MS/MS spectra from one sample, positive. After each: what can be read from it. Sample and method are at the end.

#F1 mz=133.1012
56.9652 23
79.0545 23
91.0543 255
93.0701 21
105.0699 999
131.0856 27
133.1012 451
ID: The ion is C10H13+.
Peaks: m/z 91.0543 C7H7+ (C3H6 lost); m/z 105.0699 C8H9+ (C2H4 lost); m/z 133.1012 precursor

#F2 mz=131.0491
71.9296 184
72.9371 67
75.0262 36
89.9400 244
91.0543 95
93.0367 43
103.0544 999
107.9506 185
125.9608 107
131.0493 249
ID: Putatively Cinnamic acid (C9H8O2, [M+H-H2O]+): O=C(O)C=Cc1ccccc1. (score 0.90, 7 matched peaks).
Peaks: m/z 103.0544 C8H7+ (CO lost); m/z 131.0493 precursor

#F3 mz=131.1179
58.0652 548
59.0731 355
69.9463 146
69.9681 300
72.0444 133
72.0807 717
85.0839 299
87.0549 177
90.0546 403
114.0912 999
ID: Likely formula C6H14N2O ([M+H]+, ion C6H15N2O+).
Peaks: m/z 58.0652 C3H8N+ (C3H7NO lost); m/z 72.0444 C3H6NO+ (C3H9N lost); m/z 72.0807 C4H10N+ (C2H5NO lost); m/z 87.0549 C3H7N2O+ (C3H8 lost); m/z 114.0912 C6H12NO+ (NH3 lost)
Chance of each structure for C6H14N2O [M+H]+: 0.33 N-acetylputrescine, CC(=O)NCCCCN; 0.67 other

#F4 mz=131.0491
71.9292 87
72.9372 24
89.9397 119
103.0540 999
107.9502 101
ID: Level 2: Cinnamic acid | C9H8O2 | [M+H-H2O]+ | O=C(O)C=Cc1ccccc1.
Peaks: m/z 103.0540 C8H7+ (CO lost)

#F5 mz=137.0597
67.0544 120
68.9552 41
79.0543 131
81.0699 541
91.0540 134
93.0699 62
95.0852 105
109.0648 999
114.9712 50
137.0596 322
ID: The ion is C8H9O2+.
Peaks: m/z 67.0544 C5H7+ (C3H2O2 lost); m/z 79.0543 C6H7+ (C2H2O2 lost); m/z 81.0699 C6H9+ (C2O2 lost); m/z 91.0540 C7H7+ (CH2O2 lost); m/z 93.0699 C7H9+ (CO2 lost); m/z 109.0648 C7H9O+ (CO lost); m/z 137.0596 precursor

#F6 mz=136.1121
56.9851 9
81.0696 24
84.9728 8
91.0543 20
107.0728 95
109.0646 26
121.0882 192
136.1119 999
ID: The ion is C9H14N+.
Peaks: m/z 81.0696 C6H9+ (C3H5N lost); m/z 91.0543 C7H7+ (C2H7N lost); m/z 107.0728 C7H9N+•; m/z 121.0882 C8H11N+•; m/z 136.1119 precursor

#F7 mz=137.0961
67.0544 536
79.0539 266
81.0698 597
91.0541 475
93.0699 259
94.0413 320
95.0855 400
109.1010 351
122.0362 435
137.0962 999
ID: The ion is C9H13O+.
Peaks: m/z 67.0544 C5H7+ (C4H6O lost); m/z 79.0539 C6H7+ (C3H6O lost); m/z 81.0698 C6H9+ (C3H4O lost); m/z 91.0541 C7H7+ (C2H6O lost); m/z 93.0699 C7H9+ (C2H4O lost); m/z 94.0413 C6H6O+•; m/z 95.0855 C7H11+ (C2H2O lost); m/z 109.1010 C8H13+ (CO lost); m/z 137.0962 precursor

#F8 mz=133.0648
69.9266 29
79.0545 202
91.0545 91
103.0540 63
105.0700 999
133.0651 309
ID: The ion is C9H9O+.
Peaks: m/z 79.0545 C6H7+ (C3H2O lost); m/z 91.0545 C7H7+ (C2H2O lost); m/z 103.0540 C8H7+ (CH2O lost); m/z 105.0700 C8H9+ (CO lost); m/z 133.0651 precursor

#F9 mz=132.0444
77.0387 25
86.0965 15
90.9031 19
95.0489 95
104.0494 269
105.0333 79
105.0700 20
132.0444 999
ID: The ion is C8H6NO+.
Peaks: m/z 77.0387 C6H5+ (C2HNO lost); m/z 104.0494 C7H6N+ (CO lost); m/z 105.0333 C7H5O+ (HCN lost); m/z 132.0444 precursor

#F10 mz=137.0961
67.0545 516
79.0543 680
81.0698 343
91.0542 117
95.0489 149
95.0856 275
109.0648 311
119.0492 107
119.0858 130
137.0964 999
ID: The ion is C9H13O+.
Peaks: m/z 67.0545 C5H7+ (C4H6O lost); m/z 79.0543 C6H7+ (C3H6O lost); m/z 81.0698 C6H9+ (C3H4O lost); m/z 91.0542 C7H7+ (C2H6O lost); m/z 95.0489 C6H7O+ (C3H6 lost); m/z 95.0856 C7H11+ (C2H2O lost); m/z 109.0648 C7H9O+ (C2H4 lost); m/z 119.0858 C9H11+ (H2O lost); m/z 137.0964 precursor

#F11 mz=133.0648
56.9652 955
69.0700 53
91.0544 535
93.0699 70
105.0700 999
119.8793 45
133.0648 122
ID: Likely formula C9H8O ([M+H]+, ion C9H9O+).
Peaks: m/z 91.0544 C7H7+ (C2H2O lost); m/z 105.0700 C8H9+ (CO lost); m/z 133.0648 precursor
Chance of each structure for C9H8O [M+H]+: 0.14 1-Indanone, O=C1CCc2ccccc21; 0.04 2-(2-ethynylcyclopenten-1-yl)ethenone, C#CC1=C(C=C=O)CCC1; 0.04 bicyclo[3.3.1]nona-1(8),5(9),6-trien-2-one, O=C1CCc2cccc1c2; 0.03 cinnamaldehyde, O=CC=Cc1ccccc1; 0.75 other

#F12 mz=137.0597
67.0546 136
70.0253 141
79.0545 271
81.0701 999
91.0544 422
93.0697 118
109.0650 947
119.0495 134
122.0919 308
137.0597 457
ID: The ion is C8H9O2+.
Peaks: m/z 67.0546 C5H7+ (C3H2O2 lost); m/z 79.0545 C6H7+ (C2H2O2 lost); m/z 81.0701 C6H9+ (C2O2 lost); m/z 91.0544 C7H7+ (CH2O2 lost); m/z 93.0697 C7H9+ (CO2 lost); m/z 109.0650 C7H9O+ (CO lost); m/z 119.0495 C8H7O+ (H2O lost); m/z 137.0597 precursor

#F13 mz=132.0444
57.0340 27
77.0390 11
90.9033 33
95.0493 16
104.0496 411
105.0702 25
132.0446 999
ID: The ion is C8H6NO+.
Peaks: m/z 104.0496 C7H6N+ (CO lost); m/z 132.0446 precursor

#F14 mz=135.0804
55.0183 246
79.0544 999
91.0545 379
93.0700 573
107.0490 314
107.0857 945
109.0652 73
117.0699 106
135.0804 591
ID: The ion is C9H11O+.
Peaks: m/z 55.0183 C3H3O+ (C6H8 lost); m/z 79.0544 C6H7+ (C3H4O lost); m/z 91.0545 C7H7+ (C2H4O lost); m/z 93.0700 C7H9+ (C2H2O lost); m/z 107.0490 C7H7O+ (C2H4 lost); m/z 107.0857 C8H11+ (CO lost); m/z 109.0652 C7H9O+ (C2H2 lost); m/z 117.0699 C9H9+ (H2O lost); m/z 135.0804 precursor

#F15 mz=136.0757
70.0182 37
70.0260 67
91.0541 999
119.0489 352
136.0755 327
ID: The ion is C8H10NO+.
Peaks: m/z 91.0541 C7H7+ (CH3NO lost); m/z 119.0489 C8H7O+ (NH3 lost); m/z 136.0755 precursor

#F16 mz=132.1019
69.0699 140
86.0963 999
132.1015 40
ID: Likely formula C6H13NO2 ([M+H]+, ion C6H14NO2+).
Peaks: m/z 69.0699 C5H9+ (CH5NO2 lost); m/z 86.0963 C5H12N+ (CH2O2 lost); m/z 132.1015 precursor
Chance of each structure for C6H13NO2 [M+H]+: 0.30 Isoleucine, CCC(C)C(N)C(=O)O; 0.12 Leucine, CC(C)CC(N)C(=O)O; 0.04 Norleucine, CCCCC(N)C(=O)O; 0.54 other

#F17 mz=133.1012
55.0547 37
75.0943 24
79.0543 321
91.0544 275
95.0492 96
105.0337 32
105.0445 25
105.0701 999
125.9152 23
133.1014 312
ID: The ion is C10H13+.
Peaks: m/z 79.0543 C6H7+ (C4H6 lost); m/z 91.0544 C7H7+ (C3H6 lost); m/z 105.0701 C8H9+ (C2H4 lost); m/z 133.1014 precursor

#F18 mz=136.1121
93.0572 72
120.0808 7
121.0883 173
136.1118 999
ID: The ion is C9H14N+.
Peaks: m/z 93.0572 C6H7N+•; m/z 121.0883 C8H11N+•; m/z 136.1118 precursor

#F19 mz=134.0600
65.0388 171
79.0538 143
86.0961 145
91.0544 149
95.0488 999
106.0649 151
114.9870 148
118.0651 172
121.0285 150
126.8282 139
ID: Likely formula C8H7NO ([M+H]+, ion C8H8NO+).
Peaks: m/z 65.0388 C5H5+ (C3H3NO lost); m/z 79.0538 C6H7+ (C2HNO lost); m/z 91.0544 C7H7+ (HNCO lost); m/z 95.0488 C6H7O+ (C2HN lost); m/z 106.0649 C7H8N+ (CO lost)
Chance of each structure: 0.42 Isoindolin-1-one, OC1=NCc2ccccc21 as [M+H]+; 0.04 4-(Aminomethyl)benzoic acid, NCc1ccc(C(=O)O)cc1 as [M+H-H2O]+; 0.03 3-methyl-6-azabicyclo[3.2.1]octa-1(8),2,4-trien-7-one, Cc1cc2cc(c1)C(=O)N2 as [M+H]+; 0.51 other

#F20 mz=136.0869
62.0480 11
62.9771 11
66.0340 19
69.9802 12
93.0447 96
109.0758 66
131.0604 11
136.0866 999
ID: Likely formula C7H9N3 ([M+H]+, ion C7H10N3+).
Peaks: m/z 66.0340 C4H4N+ (C3H6N2 lost); m/z 93.0447 C5H5N2+ (C2H5N lost); m/z 109.0758 C6H9N2+ (HCN lost); m/z 136.0866 precursor
